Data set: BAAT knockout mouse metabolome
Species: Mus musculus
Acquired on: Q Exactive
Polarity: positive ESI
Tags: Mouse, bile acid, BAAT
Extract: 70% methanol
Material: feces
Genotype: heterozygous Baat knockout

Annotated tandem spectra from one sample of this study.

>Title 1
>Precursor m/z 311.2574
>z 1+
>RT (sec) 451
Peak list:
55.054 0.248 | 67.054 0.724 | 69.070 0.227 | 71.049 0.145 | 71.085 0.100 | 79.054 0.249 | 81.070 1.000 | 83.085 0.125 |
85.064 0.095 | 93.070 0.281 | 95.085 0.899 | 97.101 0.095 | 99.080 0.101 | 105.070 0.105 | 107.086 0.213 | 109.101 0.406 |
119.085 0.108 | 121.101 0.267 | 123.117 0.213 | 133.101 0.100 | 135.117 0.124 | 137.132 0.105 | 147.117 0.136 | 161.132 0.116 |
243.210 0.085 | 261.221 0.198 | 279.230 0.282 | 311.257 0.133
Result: Composition C19H35O3+; not identified further. (p = 1.00).
Assigned peaks: 55.054: C4H7+ | 67.054: C5H7+ | 69.070: C5H9+ | 71.049: C4H7O+ | 71.085: C5H11+ | 79.054: C6H7+ | 81.070: C6H9+ | 83.085: C6H11+ | 85.064: C5H9O+ | 93.070: C7H9+ | 95.085: C7H11+ | 97.101: C7H13+ | 99.080: C6H11O+ | 105.070: C8H9+ | 107.086: C8H11+ | 109.101: C8H13+ | 119.085: C9H11+ | 121.101: C9H13+ | 123.117: C9H15+ | 133.101: C10H13+ | 135.117: C10H15+ | 137.132: C10H17+ | 147.117: C11H15+ | 161.132: C12H17+ | 243.210: C18H27+ loss of CH8O3 | 261.221: C18H29O+ loss of CH6O2 | 311.257: precursor

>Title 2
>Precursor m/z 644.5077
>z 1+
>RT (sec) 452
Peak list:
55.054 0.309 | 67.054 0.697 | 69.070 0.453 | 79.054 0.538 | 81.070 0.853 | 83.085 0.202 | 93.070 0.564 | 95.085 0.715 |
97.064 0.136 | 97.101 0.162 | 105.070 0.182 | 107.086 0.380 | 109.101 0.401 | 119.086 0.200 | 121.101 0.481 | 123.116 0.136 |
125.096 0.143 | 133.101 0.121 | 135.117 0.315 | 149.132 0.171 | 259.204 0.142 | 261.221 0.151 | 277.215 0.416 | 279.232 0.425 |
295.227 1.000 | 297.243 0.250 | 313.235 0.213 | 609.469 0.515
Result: C36H70NO8+; most likely C36H66O8 as [M+NH4]+. No structure assigned. (p = 0.94).
Assigned peaks: 55.054: C4H7+ | 67.054: C5H7+ | 69.070: C5H9+ | 79.054: C6H7+ | 81.070: C6H9+ | 83.085: C6H11+ | 93.070: C7H9+ | 95.085: C7H11+ | 97.064: C6H9O+ | 97.101: C7H13+ | 105.070: C8H9+ | 107.086: C8H11+ | 109.101: C8H13+ | 119.086: C9H11+ | 121.101: C9H13+ | 123.116: C9H15+ | 125.096: C8H13O+ | 133.101: C10H13+ | 135.117: C10H15+ | 149.132: C11H17+ | 261.221: C18H29O+ | 277.215: C18H29O2+ | 279.232: C18H31O2+ | 295.227: C18H31O3+ | 297.243: C18H33O3+

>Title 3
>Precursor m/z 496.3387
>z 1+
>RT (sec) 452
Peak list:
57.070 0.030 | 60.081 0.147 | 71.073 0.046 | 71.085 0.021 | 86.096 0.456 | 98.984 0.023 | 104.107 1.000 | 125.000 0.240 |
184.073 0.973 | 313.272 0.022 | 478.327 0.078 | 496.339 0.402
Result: LPC 16:0, C24H50NO7P, [M+H]+; lysophosphatidylcholine by its class-specific fragments.
Assigned peaks: 60.081: C3H10N+ | 86.096: C5H12N+ | 104.107: C5H14NO+ | 125.000: C2H6O4P+ | 184.073: C5H15NO4P+ | 478.327: C24H49NO6P+ loss of H2O | 496.339: precursor

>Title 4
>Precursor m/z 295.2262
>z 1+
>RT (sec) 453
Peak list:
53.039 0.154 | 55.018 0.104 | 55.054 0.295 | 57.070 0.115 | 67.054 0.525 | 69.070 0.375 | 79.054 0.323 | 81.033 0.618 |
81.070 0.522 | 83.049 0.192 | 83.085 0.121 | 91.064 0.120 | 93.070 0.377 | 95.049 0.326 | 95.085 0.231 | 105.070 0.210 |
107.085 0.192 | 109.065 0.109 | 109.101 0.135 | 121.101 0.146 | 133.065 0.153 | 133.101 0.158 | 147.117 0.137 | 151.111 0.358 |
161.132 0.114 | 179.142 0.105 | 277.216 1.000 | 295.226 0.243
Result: Composition C18H31O3+; not identified further. (p = 1.00).
Assigned peaks: 53.039: C4H5+ | 55.018: C3H3O+ | 55.054: C4H7+ | 57.070: C4H9+ | 67.054: C5H7+ | 69.070: C5H9+ | 79.054: C6H7+ | 81.033: C5H5O+ | 81.070: C6H9+ | 83.049: C5H7O+ | 83.085: C6H11+ | 93.070: C7H9+ | 95.049: C6H7O+ | 95.085: C7H11+ | 105.070: C8H9+ | 107.085: C8H11+ | 109.065: C7H9O+ | 109.101: C8H13+ | 121.101: C9H13+ | 133.065: C9H9O+ | 133.101: C10H13+ | 147.117: C11H15+ | 151.111: C10H15O+ | 161.132: C12H17+ | 179.142: C12H19O+ | 277.216: C18H29O2+ loss of H2O | 295.226: precursor

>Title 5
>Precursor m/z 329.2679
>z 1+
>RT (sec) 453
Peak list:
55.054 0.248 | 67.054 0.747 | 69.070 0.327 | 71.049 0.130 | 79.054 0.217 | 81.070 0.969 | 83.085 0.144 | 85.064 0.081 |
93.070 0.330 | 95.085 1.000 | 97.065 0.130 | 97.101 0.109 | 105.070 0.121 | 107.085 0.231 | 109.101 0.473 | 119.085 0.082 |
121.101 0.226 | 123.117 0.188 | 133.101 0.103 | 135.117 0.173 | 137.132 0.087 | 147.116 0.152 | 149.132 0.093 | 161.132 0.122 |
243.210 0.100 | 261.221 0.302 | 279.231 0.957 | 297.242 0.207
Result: C19H37O4+; most likely C19H36O4 as [M+H]+. No structure assigned. (p = 0.87).
Assigned peaks: 55.054: C4H7+ | 67.054: C5H7+ | 69.070: C5H9+ | 71.049: C4H7O+ | 79.054: C6H7+ | 81.070: C6H9+ | 83.085: C6H11+ | 85.064: C5H9O+ | 93.070: C7H9+ | 95.085: C7H11+ | 97.065: C6H9O+ | 97.101: C7H13+ | 105.070: C8H9+ | 107.085: C8H11+ | 109.101: C8H13+ | 119.085: C9H11+ | 121.101: C9H13+ | 123.117: C9H15+ | 133.101: C10H13+ | 135.117: C10H15+ | 137.132: C10H17+ | 147.116: C11H15+ | 149.132: C11H17+ | 161.132: C12H17+ | 243.210: C18H27+ loss of CH10O4 | 261.221: C18H29O+ loss of CH8O3 | 279.231: C18H31O2+ loss of CH6O2 | 297.242: C18H33O3+ loss of CH4O

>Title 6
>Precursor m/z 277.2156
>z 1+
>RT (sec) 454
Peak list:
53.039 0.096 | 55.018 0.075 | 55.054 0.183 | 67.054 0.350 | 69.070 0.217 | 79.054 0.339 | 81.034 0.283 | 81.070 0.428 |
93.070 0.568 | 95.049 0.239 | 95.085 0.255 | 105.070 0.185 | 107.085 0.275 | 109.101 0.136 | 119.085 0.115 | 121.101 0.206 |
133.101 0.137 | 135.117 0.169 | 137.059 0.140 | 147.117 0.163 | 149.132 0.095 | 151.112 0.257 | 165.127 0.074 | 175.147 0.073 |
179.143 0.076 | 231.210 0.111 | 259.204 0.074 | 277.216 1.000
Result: Composition C18H29O2+; not identified further. Likely class: Fatty Acyls. (p = 1.00).
Assigned peaks: 53.039: C4H5+ | 55.018: C3H3O+ | 55.054: C4H7+ | 67.054: C5H7+ | 69.070: C5H9+ | 79.054: C6H7+ | 81.034: C5H5O+ | 81.070: C6H9+ | 93.070: C7H9+ | 95.049: C6H7O+ | 95.085: C7H11+ | 105.070: C8H9+ | 107.085: C8H11+ | 109.101: C8H13+ | 119.085: C9H11+ | 121.101: C9H13+ | 133.101: C10H13+ | 135.117: C10H15+ | 137.059: C8H9O2+ | 147.117: C11H15+ | 149.132: C11H17+ | 151.112: C10H15O+ | 165.127: C11H17O+ | 175.147: C13H19+ | 179.143: C12H19O+ loss of C6H10O | 231.210: C17H27+ loss of CH2O2 | 259.204: C18H27O+ loss of H2O | 277.216: precursor

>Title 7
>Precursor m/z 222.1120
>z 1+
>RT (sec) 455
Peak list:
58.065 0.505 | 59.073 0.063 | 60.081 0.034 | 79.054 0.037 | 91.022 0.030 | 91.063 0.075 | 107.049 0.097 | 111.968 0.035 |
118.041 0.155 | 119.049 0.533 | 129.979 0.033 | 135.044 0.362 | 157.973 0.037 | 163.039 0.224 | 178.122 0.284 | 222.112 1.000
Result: Composition C12H16NO3+; not identified further. (p = 1.00).
Assigned peaks: 58.065: C3H8N+ | 60.081: C3H10N+ | 79.054: C6H7+ | 107.049: C7H7O+ | 118.041: C8H6O+• | 119.049: C8H7O+ | 135.044: C8H7O2+ loss of C4H9NO | 163.039: C9H7O3+ loss of C3H9N | 178.122: C11H16NO+ loss of CO2 | 222.112: precursor

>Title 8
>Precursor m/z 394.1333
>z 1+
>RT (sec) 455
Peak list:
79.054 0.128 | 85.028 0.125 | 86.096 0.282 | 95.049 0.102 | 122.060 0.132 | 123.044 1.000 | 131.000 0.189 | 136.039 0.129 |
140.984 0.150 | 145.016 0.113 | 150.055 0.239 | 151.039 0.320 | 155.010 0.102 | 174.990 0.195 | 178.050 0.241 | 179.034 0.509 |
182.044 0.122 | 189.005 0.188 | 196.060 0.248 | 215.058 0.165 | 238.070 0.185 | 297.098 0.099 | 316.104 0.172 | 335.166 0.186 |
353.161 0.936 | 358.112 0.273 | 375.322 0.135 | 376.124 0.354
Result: C15H24NO11+; most likely C15H23NO11 as [M+H]+. No structure assigned. (p = 0.93).
Assigned peaks: 79.054: C6H7+ | 85.028: C4H5O2+ | 86.096: C5H12N+ | 95.049: C6H7O+ | 122.060: C7H8NO+ | 123.044: C7H7O2+ | 136.039: C7H6NO2+ | 150.055: C8H8NO2+ | 151.039: C8H7O3+ | 178.050: C9H8NO3+ | 179.034: C9H7O4+ | 182.044: C8H8NO4+ | 196.060: C9H10NO4+ | 215.058: C12H9NO3+• | 358.112: C15H20NO9+ loss of 2 H2O | 376.124: C15H22NO10+ loss of H2O
Structure candidates for C15H23NO11 [M+H]+, most likely first: CC(=O)NC1C(O)CC(O)(C(=O)O)OC1C(OC(C)=O)C(O)COC(C)=O: 0.24 | CC(=O)NC(C(O)CC(=O)C(=O)O)C(O)C(OC(C)=O)C(O)COC(C)=O: 0.07 | CC(=O)NC1C(O)CC(O)(C(=O)O)OC1C(O)C(COC(C)=O)OC(C)=O: 0.06 | not listed: 0.63

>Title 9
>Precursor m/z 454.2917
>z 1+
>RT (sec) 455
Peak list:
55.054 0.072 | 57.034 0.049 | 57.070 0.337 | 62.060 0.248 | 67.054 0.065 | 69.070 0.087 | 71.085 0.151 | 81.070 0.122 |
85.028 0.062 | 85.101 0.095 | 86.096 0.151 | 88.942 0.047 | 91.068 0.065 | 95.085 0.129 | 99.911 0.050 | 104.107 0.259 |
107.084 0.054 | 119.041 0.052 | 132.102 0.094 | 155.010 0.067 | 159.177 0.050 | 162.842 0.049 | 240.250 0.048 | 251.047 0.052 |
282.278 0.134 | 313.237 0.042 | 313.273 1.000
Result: Fragments are those of a lysophosphatidylethanolamine. Mass fits LPE 16:0, C21H44NO7P, as [M+H]+.
Assigned peaks: 55.054: C4H7+ | 57.034: C3H5O+ | 57.070: C4H9+ | 62.060: C2H8NO+ | 67.054: C5H7+ | 69.070: C5H9+ | 71.085: C5H11+ | 81.070: C6H9+ | 85.028: C4H5O2+ | 85.101: C6H13+ | 95.085: C7H11+ | 107.084: C8H11+ | 132.102: C6H14NO2+ | 155.010: C3H8O5P+ | 282.278: C18H36NO+ | 313.237: C18H33O4+ | 313.273: C19H37O3+

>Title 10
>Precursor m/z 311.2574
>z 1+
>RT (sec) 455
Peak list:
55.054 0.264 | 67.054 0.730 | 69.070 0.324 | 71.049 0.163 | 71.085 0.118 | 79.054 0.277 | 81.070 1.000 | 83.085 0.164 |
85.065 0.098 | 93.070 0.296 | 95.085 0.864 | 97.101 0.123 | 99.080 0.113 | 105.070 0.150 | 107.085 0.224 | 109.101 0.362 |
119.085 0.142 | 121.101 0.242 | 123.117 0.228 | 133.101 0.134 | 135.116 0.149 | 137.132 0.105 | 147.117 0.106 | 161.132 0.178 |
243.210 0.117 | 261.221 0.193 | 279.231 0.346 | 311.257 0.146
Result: Composition C19H35O3+; not identified further. (p = 1.00).
Assigned peaks: 55.054: C4H7+ | 67.054: C5H7+ | 69.070: C5H9+ | 71.049: C4H7O+ | 71.085: C5H11+ | 79.054: C6H7+ | 81.070: C6H9+ | 83.085: C6H11+ | 85.065: C5H9O+ | 93.070: C7H9+ | 95.085: C7H11+ | 97.101: C7H13+ | 99.080: C6H11O+ | 105.070: C8H9+ | 107.085: C8H11+ | 109.101: C8H13+ | 119.085: C9H11+ | 121.101: C9H13+ | 123.117: C9H15+ | 133.101: C10H13+ | 135.116: C10H15+ | 137.132: C10H17+ | 147.117: C11H15+ | 161.132: C12H17+ | 243.210: C18H27+ loss of CH8O3 | 261.221: C18H29O+ loss of CH6O2 | 279.231: C18H31O2+ loss of CH4O | 311.257: precursor

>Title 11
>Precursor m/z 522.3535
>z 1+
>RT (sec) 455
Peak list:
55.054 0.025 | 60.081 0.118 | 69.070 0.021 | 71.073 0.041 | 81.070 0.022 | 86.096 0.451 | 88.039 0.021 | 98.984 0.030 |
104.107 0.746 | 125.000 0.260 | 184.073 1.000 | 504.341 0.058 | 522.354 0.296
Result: Level 3: LPC 18:1 | C26H52NO7P | [M+H]+. The chain is known only by its carbons and double bonds.
Assigned peaks: 60.081: C3H10N+ | 86.096: C5H12N+ | 104.107: C5H14NO+ | 125.000: C2H6O4P+ | 184.073: C5H15NO4P+ | 522.354: precursor

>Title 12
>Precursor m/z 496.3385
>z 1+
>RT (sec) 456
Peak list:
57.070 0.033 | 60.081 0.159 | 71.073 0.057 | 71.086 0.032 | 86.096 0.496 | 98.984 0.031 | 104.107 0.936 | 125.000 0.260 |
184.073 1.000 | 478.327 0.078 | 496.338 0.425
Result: lysophosphatidylcholine; LPC 16:0; C24H50NO7P; [M+H]+.
Assigned peaks: 60.081: C3H10N+ | 86.096: C5H12N+ | 104.107: C5H14NO+ | 125.000: C2H6O4P+ | 184.073: C5H15NO4P+ | 478.327: C24H49NO6P+ loss of H2O | 496.338: precursor

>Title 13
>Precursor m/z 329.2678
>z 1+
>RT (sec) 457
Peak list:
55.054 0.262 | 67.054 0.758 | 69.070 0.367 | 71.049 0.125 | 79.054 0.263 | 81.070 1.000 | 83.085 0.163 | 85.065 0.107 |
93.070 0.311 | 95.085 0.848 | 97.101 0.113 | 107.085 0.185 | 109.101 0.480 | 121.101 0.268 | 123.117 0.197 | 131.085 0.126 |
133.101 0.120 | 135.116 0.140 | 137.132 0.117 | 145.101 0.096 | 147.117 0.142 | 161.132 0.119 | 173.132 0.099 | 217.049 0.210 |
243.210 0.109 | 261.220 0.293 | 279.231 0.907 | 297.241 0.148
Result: C19H37O4+; most likely C19H36O4 as [M+H]+. No structure assigned. (p = 0.87).
Assigned peaks: 55.054: C4H7+ | 67.054: C5H7+ | 69.070: C5H9+ | 71.049: C4H7O+ | 79.054: C6H7+ | 81.070: C6H9+ | 83.085: C6H11+ | 85.065: C5H9O+ | 93.070: C7H9+ | 95.085: C7H11+ | 97.101: C7H13+ | 107.085: C8H11+ | 109.101: C8H13+ | 121.101: C9H13+ | 123.117: C9H15+ | 131.085: C10H11+ | 133.101: C10H13+ | 135.116: C10H15+ | 137.132: C10H17+ | 145.101: C11H13+ | 147.117: C11H15+ | 161.132: C12H17+ | 173.132: C13H17+ | 243.210: C18H27+ loss of CH10O4 | 279.231: C18H31O2+ loss of CH6O2 | 297.241: C18H33O3+ loss of CH4O

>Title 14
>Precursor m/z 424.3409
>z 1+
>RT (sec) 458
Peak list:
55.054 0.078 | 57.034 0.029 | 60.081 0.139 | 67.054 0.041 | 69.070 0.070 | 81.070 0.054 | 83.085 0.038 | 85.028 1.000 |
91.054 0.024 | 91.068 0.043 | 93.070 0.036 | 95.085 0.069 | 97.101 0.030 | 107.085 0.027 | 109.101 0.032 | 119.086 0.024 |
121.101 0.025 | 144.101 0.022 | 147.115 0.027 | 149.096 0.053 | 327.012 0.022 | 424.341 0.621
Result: Composition C25H46NO4+; not identified further. Likely class: Fatty Acyls. (p = 1.00).
Assigned peaks: 55.054: C4H7+ | 60.081: C3H10N+ | 67.054: C5H7+ | 69.070: C5H9+ | 81.070: C6H9+ | 85.028: C4H5O2+ | 95.085: C7H11+ | 149.096: C10H13O+ | 424.341: precursor

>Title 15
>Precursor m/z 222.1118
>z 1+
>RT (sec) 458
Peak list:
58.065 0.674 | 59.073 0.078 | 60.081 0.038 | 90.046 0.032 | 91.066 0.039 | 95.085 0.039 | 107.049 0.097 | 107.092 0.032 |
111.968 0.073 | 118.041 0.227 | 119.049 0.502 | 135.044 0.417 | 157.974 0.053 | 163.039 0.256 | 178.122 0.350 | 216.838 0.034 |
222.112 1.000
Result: Composition C12H16NO3+; not identified further. (p = 1.00).
Assigned peaks: 58.065: C3H8N+ | 60.081: C3H10N+ | 95.085: C7H11+ | 107.049: C7H7O+ | 118.041: C8H6O+• | 119.049: C8H7O+ | 135.044: C8H7O2+ loss of C4H9NO | 163.039: C9H7O3+ loss of C3H9N | 178.122: C11H16NO+ loss of CO2 | 222.112: precursor

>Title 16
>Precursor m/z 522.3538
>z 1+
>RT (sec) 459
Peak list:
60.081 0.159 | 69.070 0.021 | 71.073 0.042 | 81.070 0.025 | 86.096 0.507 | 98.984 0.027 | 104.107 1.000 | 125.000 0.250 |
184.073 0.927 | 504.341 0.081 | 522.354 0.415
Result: Lipid: LPC 18:1 (C26H52NO7P, [M+H]+).
Assigned peaks: 60.081: C3H10N+ | 86.096: C5H12N+ | 104.107: C5H14NO+ | 125.000: C2H6O4P+ | 184.073: C5H15NO4P+ | 522.354: precursor

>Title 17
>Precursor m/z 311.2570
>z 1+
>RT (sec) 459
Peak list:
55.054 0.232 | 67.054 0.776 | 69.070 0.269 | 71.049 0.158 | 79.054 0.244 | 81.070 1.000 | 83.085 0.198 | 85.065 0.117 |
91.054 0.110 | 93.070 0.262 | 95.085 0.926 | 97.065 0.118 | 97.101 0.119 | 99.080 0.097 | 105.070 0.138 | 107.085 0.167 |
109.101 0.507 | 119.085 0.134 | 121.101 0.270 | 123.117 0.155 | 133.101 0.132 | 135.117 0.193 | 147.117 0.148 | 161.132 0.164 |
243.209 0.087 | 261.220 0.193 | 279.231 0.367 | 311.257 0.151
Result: Composition C19H35O3+; not identified further. (p = 1.00).
Assigned peaks: 55.054: C4H7+ | 67.054: C5H7+ | 69.070: C5H9+ | 71.049: C4H7O+ | 79.054: C6H7+ | 81.070: C6H9+ | 83.085: C6H11+ | 85.065: C5H9O+ | 91.054: C7H7+ | 93.070: C7H9+ | 95.085: C7H11+ | 97.065: C6H9O+ | 97.101: C7H13+ | 99.080: C6H11O+ | 105.070: C8H9+ | 107.085: C8H11+ | 109.101: C8H13+ | 119.085: C9H11+ | 121.101: C9H13+ | 123.117: C9H15+ | 133.101: C10H13+ | 135.117: C10H15+ | 147.117: C11H15+ | 161.132: C12H17+ | 243.209: C18H27+ loss of CH8O3 | 261.220: C18H29O+ loss of CH6O2 | 279.231: C18H31O2+ loss of CH4O | 311.257: precursor

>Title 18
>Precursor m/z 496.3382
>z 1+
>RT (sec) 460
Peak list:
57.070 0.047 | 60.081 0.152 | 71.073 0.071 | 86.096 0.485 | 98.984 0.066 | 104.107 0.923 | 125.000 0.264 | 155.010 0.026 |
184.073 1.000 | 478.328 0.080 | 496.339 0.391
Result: Lipid: LPC 16:0 (C24H50NO7P, [M+H]+).
Assigned peaks: 57.070: C4H9+ | 60.081: C3H10N+ | 86.096: C5H12N+ | 98.984: H4O4P+ | 104.107: C5H14NO+ | 125.000: C2H6O4P+ | 184.073: C5H15NO4P+ | 478.328: C24H49NO6P+ loss of H2O | 496.339: precursor

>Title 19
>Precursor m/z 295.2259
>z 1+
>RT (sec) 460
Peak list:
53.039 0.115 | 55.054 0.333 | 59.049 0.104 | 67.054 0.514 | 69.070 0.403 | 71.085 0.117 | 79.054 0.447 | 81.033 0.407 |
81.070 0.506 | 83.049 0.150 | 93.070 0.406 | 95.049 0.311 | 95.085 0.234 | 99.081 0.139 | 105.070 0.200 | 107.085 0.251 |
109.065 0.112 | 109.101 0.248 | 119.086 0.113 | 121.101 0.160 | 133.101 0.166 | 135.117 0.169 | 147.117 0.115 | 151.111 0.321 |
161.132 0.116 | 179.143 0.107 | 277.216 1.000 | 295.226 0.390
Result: Composition C18H31O3+; not identified further. (p = 1.00).
Assigned peaks: 53.039: C4H5+ | 55.054: C4H7+ | 59.049: C3H7O+ | 67.054: C5H7+ | 69.070: C5H9+ | 71.085: C5H11+ | 79.054: C6H7+ | 81.033: C5H5O+ | 81.070: C6H9+ | 83.049: C5H7O+ | 93.070: C7H9+ | 95.049: C6H7O+ | 95.085: C7H11+ | 99.081: C6H11O+ | 105.070: C8H9+ | 107.085: C8H11+ | 109.065: C7H9O+ | 109.101: C8H13+ | 119.086: C9H11+ | 121.101: C9H13+ | 133.101: C10H13+ | 135.117: C10H15+ | 147.117: C11H15+ | 151.111: C10H15O+ | 161.132: C12H17+ | 179.143: C12H19O+ | 277.216: C18H29O2+ loss of H2O | 295.226: precursor

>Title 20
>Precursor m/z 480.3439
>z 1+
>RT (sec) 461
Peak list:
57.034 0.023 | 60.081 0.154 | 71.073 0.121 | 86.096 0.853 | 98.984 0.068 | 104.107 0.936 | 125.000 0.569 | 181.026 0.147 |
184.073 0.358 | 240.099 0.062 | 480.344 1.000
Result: Composition C24H51NO6P+; not identified further. (p = 1.00).
Assigned peaks: 60.081: C3H10N+ | 86.096: C5H12N+ | 98.984: H4O4P+ | 104.107: C5H14NO+ | 125.000: C2H6O4P+ | 181.026: C5H10O5P+ | 184.073: C5H15NO4P+ | 240.099: C8H19NO5P+ | 480.344: precursor

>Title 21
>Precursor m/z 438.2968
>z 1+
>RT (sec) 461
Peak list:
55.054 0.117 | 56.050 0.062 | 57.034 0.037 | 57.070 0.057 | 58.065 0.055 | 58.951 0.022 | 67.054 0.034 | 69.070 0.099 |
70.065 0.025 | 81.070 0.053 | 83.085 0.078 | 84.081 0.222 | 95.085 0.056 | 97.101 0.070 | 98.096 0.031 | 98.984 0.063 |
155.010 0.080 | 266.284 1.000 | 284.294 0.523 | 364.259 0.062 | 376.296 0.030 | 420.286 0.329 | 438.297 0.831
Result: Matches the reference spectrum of LPE O-16:1: C21H44NO6P, ion [M+H]+. The chain is known only by its carbons and double bonds.
Assigned peaks: 81.070: C6H9+ | 83.085: C6H11+ | 84.081: C5H10N+ | 95.085: C7H11+ | 97.101: C7H13+ | 98.096: C6H12N+ | 98.984: H4O4P+ | 155.010: C3H8O5P+ | 266.284: C18H36N+ | 284.294: C18H38NO+ | 420.286: C21H43NO5P+ loss of H2O | 438.297: precursor

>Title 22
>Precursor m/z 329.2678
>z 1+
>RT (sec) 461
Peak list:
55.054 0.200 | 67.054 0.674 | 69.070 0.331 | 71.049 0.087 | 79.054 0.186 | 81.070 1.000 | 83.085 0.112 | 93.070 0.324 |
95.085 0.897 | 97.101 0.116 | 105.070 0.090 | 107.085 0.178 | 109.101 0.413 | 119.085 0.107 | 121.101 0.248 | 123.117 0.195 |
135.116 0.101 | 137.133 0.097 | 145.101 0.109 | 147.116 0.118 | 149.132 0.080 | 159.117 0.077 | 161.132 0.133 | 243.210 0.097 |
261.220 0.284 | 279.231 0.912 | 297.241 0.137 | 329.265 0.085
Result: C19H37O4+; most likely C19H36O4 as [M+H]+. No structure assigned. (p = 0.87).
Assigned peaks: 55.054: C4H7+ | 67.054: C5H7+ | 69.070: C5H9+ | 71.049: C4H7O+ | 79.054: C6H7+ | 81.070: C6H9+ | 83.085: C6H11+ | 93.070: C7H9+ | 95.085: C7H11+ | 97.101: C7H13+ | 105.070: C8H9+ | 107.085: C8H11+ | 109.101: C8H13+ | 119.085: C9H11+ | 121.101: C9H13+ | 123.117: C9H15+ | 135.116: C10H15+ | 137.133: C10H17+ | 145.101: C11H13+ | 147.116: C11H15+ | 149.132: C11H17+ | 159.117: C12H15+ | 161.132: C12H17+ | 243.210: C18H27+ loss of CH10O4 | 261.220: C18H29O+ loss of CH8O3 | 279.231: C18H31O2+ loss of CH6O2 | 297.241: C18H33O3+ loss of CH4O | 329.265: precursor
